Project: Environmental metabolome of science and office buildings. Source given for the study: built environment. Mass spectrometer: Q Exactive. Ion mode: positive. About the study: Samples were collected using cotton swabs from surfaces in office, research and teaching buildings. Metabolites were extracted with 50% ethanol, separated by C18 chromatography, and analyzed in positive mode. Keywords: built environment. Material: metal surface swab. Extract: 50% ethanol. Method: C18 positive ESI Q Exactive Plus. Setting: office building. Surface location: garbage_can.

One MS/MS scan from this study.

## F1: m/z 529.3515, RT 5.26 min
55.054 4 C4H7+
59.049 8 C3H7O+
71.049 3 C4H7O+
81.070 3 C6H9+
83.049 3 C5H7O+
83.085 11 C6H11+
85.028 6 C4H5O2+
93.070 3 C7H9+
95.085 3 C7H11+
97.101 4 C7H13+
99.044 4 C5H7O2+
107.086 6 C8H11+
109.065 3 C7H9O+
109.101 3 C8H13+
111.080 7 C7H11O+
123.080 3 C8H11O+
125.096 10 C8H13O+
129.091 3 C7H13O2+
139.075 3 C8H11O2+
143.107 4 C8H15O2+
145.049 4 C6H9O4+
149.096 2 C10H13O+
175.096 8 C8H15O4+
189.112 4 C9H17O4+
213.112 4 C11H17O4+
355.211 3 C19H31O6+
477.323 3
529.351 100 C32H49O6+ (precursor)

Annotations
F1 (529.3515): Level 4: C32H49O6+.
